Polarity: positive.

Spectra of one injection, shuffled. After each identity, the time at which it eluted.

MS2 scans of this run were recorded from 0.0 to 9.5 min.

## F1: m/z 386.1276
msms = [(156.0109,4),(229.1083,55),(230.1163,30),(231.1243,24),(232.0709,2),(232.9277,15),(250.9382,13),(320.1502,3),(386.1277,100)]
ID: Ion C18H20N5O3S+, likely [M+H]+ of C18H19N5O3S; structure open. Retention time: 4.5 min.
Peak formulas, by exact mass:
  386.1277 C18H20N5O3S+ (precursor)
  320.1502 C18H18N5O+
  232.0709 C11H10N3O3+
  231.1243 C12H15N4O+
  229.1083 C12H13N4O+
  156.0109 C6H6NO2S+
Ranked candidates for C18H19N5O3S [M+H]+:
  Nc1ccc(S(=O)(=O)Nc2nc3ccccc3nc2N2CCOCC2)cc1 0.11
  not listed 0.89

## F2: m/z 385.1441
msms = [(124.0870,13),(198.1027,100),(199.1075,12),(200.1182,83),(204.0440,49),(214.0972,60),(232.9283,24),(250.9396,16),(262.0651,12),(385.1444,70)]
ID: Ion C18H21N6O2S+, likely [M+H]+ of C18H20N6O2S; structure open. Retention time: 4.2 min.
Peak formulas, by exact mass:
  385.1444 C18H21N6O2S+ (precursor)
  262.0651 C12H12N3O2S+
  214.0972 C12H12N3O+
  200.1182 C12H14N3+
  124.0870 C6H10N3+
Ranked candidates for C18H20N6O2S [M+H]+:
  Cc1cc(C)nc(Nc2ccc(S(=O)(=O)Nc3nc(C)cc(C)n3)cc2)n1 (in silico) 0.23
  not listed 0.77

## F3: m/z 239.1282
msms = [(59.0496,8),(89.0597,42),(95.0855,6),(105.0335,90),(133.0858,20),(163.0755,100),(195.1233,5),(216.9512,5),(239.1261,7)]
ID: Ion C13H19O4+, likely [M+H]+ of C13H18O4; structure open. Retention time: 4.3 min.
Peak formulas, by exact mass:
  239.1261 C13H19O4+ (precursor)
  163.0755 C10H11O2+
  133.0858 C6H13O3+
  105.0335 C7H5O+
  95.0855 C7H11+
  89.0597 C4H9O2+
  59.0496 C3H7O+
Ranked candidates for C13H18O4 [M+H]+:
  2-[2-(2-methoxyethoxy)ethoxy]-1-phenylethanone, COCCOCCOCC(=O)c1ccccc1 0.14
  1-(2-hydroxypropoxy)propan-2-yl benzoate, CC(O)COCC(C)OC(=O)c1ccccc1 0.09
  not listed 0.77

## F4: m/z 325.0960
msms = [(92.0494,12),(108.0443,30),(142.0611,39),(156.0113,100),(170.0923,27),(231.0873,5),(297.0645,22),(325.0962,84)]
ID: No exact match. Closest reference: sulfacytine, CCn1ccc(NS(=O)(=O)c2ccc(N)cc2)nc1=O ([M+H]+ 295.0859), shifted by +30.0106 (+CH2O). (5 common, 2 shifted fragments) Ion C13H17N4O4S+, neutral C13H16N4O4S. The link is tentative. Retention time: 4.1 min.
Peak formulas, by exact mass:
  325.0962 C13H17N4O4S+ (precursor)
  170.0923 C7H12N3O2+
  156.0113 C6H6NO2S+
  142.0611 C5H8N3O2+
  108.0443 C6H6NO+
  92.0494 C6H6N+

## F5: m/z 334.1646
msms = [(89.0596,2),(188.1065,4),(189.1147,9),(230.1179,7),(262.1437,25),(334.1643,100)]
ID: Ion formula probably C18H24NO5+. Retention time: 3.2 min.
Peak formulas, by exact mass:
  334.1643 C18H24NO5+ (precursor)
  262.1437 C15H20NO3+
  230.1179 C14H16NO2+
  189.1147 C12H15NO+•
  188.1065 C12H14NO+

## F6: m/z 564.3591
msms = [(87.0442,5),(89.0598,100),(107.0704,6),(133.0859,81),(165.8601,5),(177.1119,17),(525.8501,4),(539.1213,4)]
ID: Best structure, with high confidence: dodecaethylene glycol, OCCOCCOCCOCCOCCOCCOCCOCCOCCOCCOCCOCCO (C24H50O13, [M+NH4]+). Likely class: Organooxygen compounds. Retention time: 3.0 min.
Peak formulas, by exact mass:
  177.1119 C8H17O4+ (*CCOCCOCCOCCO)
  133.0859 C6H13O3+ (*CCOCCOCCO)
  107.0704 C4H11O3+ (*OCCOCCO)
  89.0598 C4H9O2+ (*CCOCCO)
  87.0442 C4H7O2+
Ranked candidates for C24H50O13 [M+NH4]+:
  dodecaethylene glycol, OCCOCCOCCOCCOCCOCCOCCOCCOCCOCCOCCOCCO 0.96
  not listed 0.04

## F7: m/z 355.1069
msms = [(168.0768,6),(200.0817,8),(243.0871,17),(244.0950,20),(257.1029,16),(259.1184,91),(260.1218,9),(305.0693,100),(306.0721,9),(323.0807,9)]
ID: Ion C14H19N4O5S+, likely [M+H]+ of C14H18N4O5S; structure open. Retention time: 4.1 min.
Peak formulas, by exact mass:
  323.0807 C13H15N4O4S+
  305.0693 C13H13N4O3S+
  259.1184 C13H15N4O2+
  257.1029 C13H13N4O2+
  244.0950 C12H12N4O2+•
  243.0871 C12H11N4O2+
  200.0817 C11H10N3O+
  168.0768 C7H10N3O2+

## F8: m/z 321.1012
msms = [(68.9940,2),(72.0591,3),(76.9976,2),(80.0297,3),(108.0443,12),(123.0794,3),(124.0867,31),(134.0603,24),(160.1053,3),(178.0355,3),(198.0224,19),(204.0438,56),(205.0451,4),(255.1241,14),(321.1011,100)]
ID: [M+H]+ of C14H16N4O3S. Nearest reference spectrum N4-Acetylsulfamethazine, CC(O)=Nc1ccc(S(=O)(=O)Nc2nc(C)cc(C)n2)cc1; the fit is partial, so an isomer is as likely. Retention time: 2.7 min.
Peak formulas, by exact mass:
  321.1011 C14H17N4O3S+ (precursor)
  255.1241 C14H15N4O+
  204.0438 C6H10N3O3S+
  198.0224 C8H8NO3S+
  134.0603 C8H8NO+
  124.0867 C6H10N3+

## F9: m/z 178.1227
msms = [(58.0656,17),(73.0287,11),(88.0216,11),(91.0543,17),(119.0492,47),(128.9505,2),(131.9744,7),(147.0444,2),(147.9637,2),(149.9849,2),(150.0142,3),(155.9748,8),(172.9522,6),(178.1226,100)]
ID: The ion is C11H16NO+. Retention time: 2.0 min.
Peak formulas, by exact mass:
  178.1226 C11H16NO+ (precursor)
  119.0492 C8H7O+
  91.0543 C7H7+
  58.0656 C3H8N+
Ranked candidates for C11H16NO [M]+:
  trimethyl(phenacyl)azanium, C[N+](C)(C)CC(=O)c1ccccc1 0.34
  (2-formylphenyl)methyl-trimethylazanium, C[N+](C)(C)Cc1ccccc1C=O 0.14
  (3-formylphenyl)methyl-trimethylazanium, C[N+](C)(C)Cc1cccc(C=O)c1 0.10
  (4-formylphenyl)methyl-trimethylazanium, C[N+](C)(C)Cc1ccc(C=O)cc1 0.03
  not listed 0.39

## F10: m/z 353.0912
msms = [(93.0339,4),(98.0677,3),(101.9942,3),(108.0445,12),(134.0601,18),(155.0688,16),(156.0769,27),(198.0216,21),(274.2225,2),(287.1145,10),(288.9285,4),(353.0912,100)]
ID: Level 3: C14H16N4O5S | [M+H]+ | N4-Acetylsulfadimethoxine or isomer | COc1cc(OC)nc(NS(=O)(=O)c2ccc(NC(C)=O)cc2)n1. Retention time: 3.7 min.
Peak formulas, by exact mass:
  353.0912 C14H17N4O5S+ (precursor)
  287.1145 C14H15N4O3+
  198.0216 C8H8NO3S+
  156.0769 C6H10N3O2+
  155.0688 C6H9N3O2+•
  134.0601 C8H8NO+
  108.0445 C6H6NO+

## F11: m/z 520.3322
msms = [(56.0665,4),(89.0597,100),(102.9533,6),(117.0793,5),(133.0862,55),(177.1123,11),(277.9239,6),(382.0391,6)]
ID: Best structure, with high confidence: undecaethylene glycol, OCCOCCOCCOCCOCCOCCOCCOCCOCCOCCOCCO (C22H46O12, [M+NH4]+). Retention time: 2.9 min.
Peak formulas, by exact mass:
  177.1123 C8H17O4+ (*CCOCCOCCOCCO)
  133.0862 C6H13O3+ (*CCOCCOCCO)
  89.0597 C4H9O2+ (*CCOCCO)
Ranked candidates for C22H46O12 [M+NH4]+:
  undecaethylene glycol, OCCOCCOCCOCCOCCOCCOCCOCCOCCOCCOCCO 0.94
  not listed 0.06

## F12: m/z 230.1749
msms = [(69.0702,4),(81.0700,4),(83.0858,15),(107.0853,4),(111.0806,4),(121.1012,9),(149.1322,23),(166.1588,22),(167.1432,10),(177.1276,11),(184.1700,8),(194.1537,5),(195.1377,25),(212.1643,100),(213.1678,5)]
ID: Ion C12H24NO3+, likely [M+H]+ of C12H23NO3; structure open. Retention time: 4.0 min.
Peak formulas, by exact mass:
  212.1643 C12H22NO2+
  195.1377 C12H19O2+
  194.1537 C12H20NO+
  184.1700 C11H22NO+
  177.1276 C12H17O+
  167.1432 C11H19O+
  166.1588 C11H20N+
  149.1322 C11H17+
  121.1012 C9H13+
  111.0806 C7H11O+
  107.0853 C8H11+
  83.0858 C6H11+
  81.0700 C6H9+
  69.0702 C5H9+
Ranked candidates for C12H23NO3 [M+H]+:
  12-amino-12-oxododecanoic acid, NC(=O)CCCCCCCCCCC(=O)O (in silico) 0.21
  not listed 0.79

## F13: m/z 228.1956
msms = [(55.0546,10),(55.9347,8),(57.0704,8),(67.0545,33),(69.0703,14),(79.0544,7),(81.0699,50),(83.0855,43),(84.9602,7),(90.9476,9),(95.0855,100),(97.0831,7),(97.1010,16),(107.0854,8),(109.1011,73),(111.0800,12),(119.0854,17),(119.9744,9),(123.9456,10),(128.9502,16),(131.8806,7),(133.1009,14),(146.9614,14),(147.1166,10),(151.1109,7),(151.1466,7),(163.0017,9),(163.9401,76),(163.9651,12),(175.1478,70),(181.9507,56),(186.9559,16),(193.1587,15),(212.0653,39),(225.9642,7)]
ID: The ion is C13H26NO2+. Retention time: 4.7 min.
Peak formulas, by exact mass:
  193.1587 C13H21O+
  175.1478 C13H19+
  151.1109 C10H15O+
  147.1166 C11H15+
  133.1009 C10H13+
  119.0854 C9H11+
  111.0800 C7H11O+
  109.1011 C8H13+
  107.0854 C8H11+
  97.1010 C7H13+
  95.0855 C7H11+
  83.0855 C6H11+
  81.0699 C6H9+
  79.0544 C6H7+
  69.0703 C5H9+
  67.0545 C5H7+
  57.0704 C4H9+
  55.0546 C4H7+

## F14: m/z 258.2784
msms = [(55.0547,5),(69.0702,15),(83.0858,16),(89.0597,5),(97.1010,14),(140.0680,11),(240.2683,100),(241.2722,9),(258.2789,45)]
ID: Ion C16H36NO+, likely [M+H]+ of C16H35NO; structure open. Retention time: 4.7 min.
Peak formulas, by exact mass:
  258.2789 C16H36NO+ (precursor)
  240.2683 C16H34N+
  97.1010 C7H13+
  83.0858 C6H11+
  69.0702 C5H9+
  55.0547 C4H7+
Ranked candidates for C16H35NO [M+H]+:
  1-aminohexadecan-2-ol, CCCCCCCCCCCCCCC(O)CN 0.22
  CCCCCCCCCCCCC(O)CCCN (in silico) 0.03
  not listed 0.75

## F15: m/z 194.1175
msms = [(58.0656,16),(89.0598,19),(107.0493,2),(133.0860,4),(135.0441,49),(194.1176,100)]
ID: The ion is C11H16NO2+. Retention time: 0.6 min.
Peak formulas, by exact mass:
  194.1176 C11H16NO2+ (precursor)
  135.0441 C8H7O2+
  107.0493 C7H7O+
  58.0656 C3H8N+
Ranked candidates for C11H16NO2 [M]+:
  (4-carboxyphenyl)methyl-trimethylazanium, C[N+](C)(C)Cc1ccc(C(=O)O)cc1 0.15
  C[N+](C)(C)CC(=O)c1ccc(O)cc1 (in silico) 0.07
  not listed 0.78

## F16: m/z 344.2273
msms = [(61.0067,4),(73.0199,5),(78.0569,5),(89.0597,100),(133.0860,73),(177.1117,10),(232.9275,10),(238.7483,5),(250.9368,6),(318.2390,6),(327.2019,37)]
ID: Best structure, with high confidence: heptaethylene glycol, OCCOCCOCCOCCOCCOCCOCCO (C14H30O8, [M+NH4]+). Retention time: 2.3 min.
Peak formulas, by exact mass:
  327.2019 C14H31O8+
  177.1117 C8H17O4+ (*CCOCCOCCOCCO)
  133.0860 C6H13O3+ (*CCOCCOCCO)
  89.0597 C4H9O2+ (*CCOCCO)
Ranked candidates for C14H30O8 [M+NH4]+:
  heptaethylene glycol, OCCOCCOCCOCCOCCOCCOCCO 0.94
  not listed 0.06
